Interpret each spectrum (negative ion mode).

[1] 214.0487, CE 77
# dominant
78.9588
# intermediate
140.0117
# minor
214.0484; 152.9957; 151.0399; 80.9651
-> Composition C5H13NO6P-; not identified further. Class: Glycerophospholipids. Confidence 1.00. Retention 919 s.
Assigned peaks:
  214.0484: C5H13NO6P- (precursor)
  152.9957: C3H6O5P- (C2H7NO lost)
  140.0117: C2H7NO4P- (C3H6O2 lost)
  78.9588: O3P-

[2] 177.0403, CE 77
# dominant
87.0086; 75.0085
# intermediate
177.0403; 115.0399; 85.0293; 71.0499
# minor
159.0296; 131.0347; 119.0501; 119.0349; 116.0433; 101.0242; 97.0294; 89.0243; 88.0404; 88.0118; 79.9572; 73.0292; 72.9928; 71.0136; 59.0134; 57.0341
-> Composition C6H9O6-; not identified further. Confidence 1.00. Retention 921 s.
Assigned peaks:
  177.0403: C6H9O6- (precursor)
  159.0296: C6H7O5- (H2O lost)
  131.0347: C5H7O4- (CH2O2 lost)
  115.0399: C5H7O3- (CH2O3 lost)
  101.0242: C4H5O3- (C2H4O3 lost)
  97.0294: C5H5O2- (CH4O4 lost)
  89.0243: C3H5O3- (C3H4O3 lost)
  87.0086: C3H3O3- (C3H6O3 lost)
  85.0293: C4H5O2- (C2H4O4 lost)
  75.0085: C2H3O3-
  73.0292: C3H5O2-
  72.9928: C2HO3-
  71.0499: C4H7O-
  71.0136: C3H3O2-
  59.0134: C2H3O2-

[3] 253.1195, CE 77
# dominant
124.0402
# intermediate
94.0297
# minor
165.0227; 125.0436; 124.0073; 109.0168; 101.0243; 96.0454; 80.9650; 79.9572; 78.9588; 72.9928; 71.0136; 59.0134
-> C12H17N2O4-; most likely C12H18N2O4 as [M-H]-. No structure assigned. Confidence 0.96. Retention 922 s.
Ranked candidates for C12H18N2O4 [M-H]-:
  pyrraline, NC(CCCCn1c(C=O)ccc1CO)C(=O)O (0.08)
  O=Cc1ccc(CO)n1CCCC(=O)NCCO (in silico) (0.03)
  none of these (0.89)
Assigned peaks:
  124.0402: C6H6NO2-
  96.0454: C5H6NO-
  94.0297: C5H4NO-
  72.9928: C2HO3-
  71.0136: C3H3O2-
  59.0134: C2H3O2-

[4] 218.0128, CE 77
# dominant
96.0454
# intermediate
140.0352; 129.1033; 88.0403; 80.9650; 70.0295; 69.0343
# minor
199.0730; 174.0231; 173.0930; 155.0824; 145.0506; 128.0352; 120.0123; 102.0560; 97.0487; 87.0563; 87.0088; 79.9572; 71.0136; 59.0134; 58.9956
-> C7H8NO5S-; most likely C7H9NO5S as [M-H]-. No structure assigned. Confidence 0.99. Retention 927 s.
Ranked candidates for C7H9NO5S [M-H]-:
  O=C(O)C=CC(=O)NC(CS)C(=O)O (in silico) (0.19)
  3-sulfanyl-2-(2,3,4-trioxobutylamino)propanoic acid, O=CC(=O)C(=O)CNC(CS)C(=O)O (0.03)
  none of these (0.78)
Assigned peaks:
  174.0231: C6H8NO3S- (CO2 lost)
  140.0352: C6H6NO3- (CH2O2S lost)
  128.0352: C5H6NO3- (C2H2O2S lost)
  120.0123: C3H6NO2S- (C4H2O3 lost)
  102.0560: C4H8NO2-
  96.0454: C5H6NO-
  88.0403: C3H6NO2-
  87.0088: C3H3O3-
  80.9650: HO3S-
  71.0136: C3H3O2-
  70.0295: C3H4NO-
  69.0343: C4H5O-
  59.0134: C2H3O2-
  58.9956: C2H3S-

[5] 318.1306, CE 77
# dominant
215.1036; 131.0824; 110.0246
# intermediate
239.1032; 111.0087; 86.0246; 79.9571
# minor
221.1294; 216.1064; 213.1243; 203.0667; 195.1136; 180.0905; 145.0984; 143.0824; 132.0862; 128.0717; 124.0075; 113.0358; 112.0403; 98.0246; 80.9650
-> Composition C12H20N3O7-; not identified further. Confidence 0.97. Retention 927 s.
Assigned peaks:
  239.1032: C11H15N2O4- (CH5NO3 lost)
  215.1036: C9H15N2O4-
  213.1243: C10H17N2O3-
  203.0667: C7H11N2O5-
  195.1136: C10H15N2O2-
  145.0984: C6H13N2O2-
  143.0824: C6H11N2O2-
  131.0824: C5H11N2O2-
  128.0717: C6H10NO2-
  113.0358: C4H5N2O2-
  112.0403: C5H6NO2-
  111.0087: C5H3O3-
  110.0246: C5H4NO2-
  98.0246: C4H4NO2-
  86.0246: C3H4NO2-

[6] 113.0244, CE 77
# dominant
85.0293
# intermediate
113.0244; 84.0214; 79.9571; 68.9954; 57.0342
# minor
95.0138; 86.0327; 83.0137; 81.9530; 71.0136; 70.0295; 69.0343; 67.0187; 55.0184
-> C5H5O3-; most likely C5H6O3 as [M-H]-. No structure assigned. Confidence 0.94. Retention 930 s.
Ranked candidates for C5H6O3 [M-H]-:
  CC1=C(O)C(=O)CO1 (0.37)
  2-hydroxypent-2-enedial, O=CCC=C(O)C=O (0.12)
  2-hydroxy-5-methylfuran-3-one, CC1=CC(=O)C(O)O1 (0.04)
  none of these (0.47)
Assigned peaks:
  113.0244: C5H5O3- (precursor)
  95.0138: C5H3O2- (H2O lost)
  85.0293: C4H5O2- (CO lost)
  83.0137: C4H3O2- (CH2O lost)
  71.0136: C3H3O2- (C2H2O lost)
  69.0343: C4H5O- (CO2 lost)
  67.0187: C4H3O- (CH2O2 lost)
  57.0342: C3H5O- (C2O2 lost)
  55.0184: C3H3O- (C2H2O2 lost)

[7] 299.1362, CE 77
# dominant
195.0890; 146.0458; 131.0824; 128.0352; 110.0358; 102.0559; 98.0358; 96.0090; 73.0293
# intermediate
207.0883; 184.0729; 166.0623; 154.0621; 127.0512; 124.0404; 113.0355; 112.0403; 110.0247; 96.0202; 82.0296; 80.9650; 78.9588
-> Formula only (level 4): C12H20N4O5, [M-H]-. Retention 931 s.
Assigned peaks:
  207.0883: C9H11N4O2- (C3H8O3 lost)
  195.0890: C8H11N4O2-
  184.0729: C7H10N3O3-
  166.0623: C7H8N3O2-
  154.0621: C6H8N3O2-
  146.0458: C5H8NO4-
  131.0824: C5H11N2O2-
  128.0352: C5H6NO3-
  127.0512: C5H7N2O2-
  124.0404: C6H6NO2-
  113.0355: C4H5N2O2-
  112.0403: C5H6NO2-
  110.0358: C4H4N3O-
  110.0247: C5H4NO2-
  102.0559: C4H8NO2-
  98.0358: C3H4N3O-
  96.0202: C3H2N3O-
  96.0090: C4H2NO2-
  82.0296: C4H4NO-
  73.0293: C3H5O2-

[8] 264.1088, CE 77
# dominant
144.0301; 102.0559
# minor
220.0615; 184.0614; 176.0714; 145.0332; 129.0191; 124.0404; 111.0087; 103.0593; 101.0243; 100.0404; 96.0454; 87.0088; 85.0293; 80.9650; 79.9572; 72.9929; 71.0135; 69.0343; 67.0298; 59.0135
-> C10H18NO7-; most likely C10H19NO7 as [M-H]-. No structure assigned. Confidence 0.93. Retention 931 s.
Assigned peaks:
  184.0614: C8H10NO4- (C2H8O3 lost)
  144.0301: C5H6NO4-
  129.0191: C5H5O4-
  124.0404: C6H6NO2-
  111.0087: C5H3O3-
  102.0559: C4H8NO2-
  101.0243: C4H5O3-
  100.0404: C4H6NO2-
  87.0088: C3H3O3-
  85.0293: C4H5O2-
  72.9929: C2HO3-
  71.0135: C3H3O2-
  69.0343: C4H5O-
  59.0135: C2H3O2-

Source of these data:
Source given for the study: Mus musculus
MS platform: Thermo Q Exactive Orbitrap
Sample: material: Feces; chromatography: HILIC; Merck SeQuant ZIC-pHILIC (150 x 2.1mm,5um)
Data set: Human to mouse microbiota transfer model demonstrates disease-modifying effects of the short-chain fatty acid biotherapy modified microbiota
Accession: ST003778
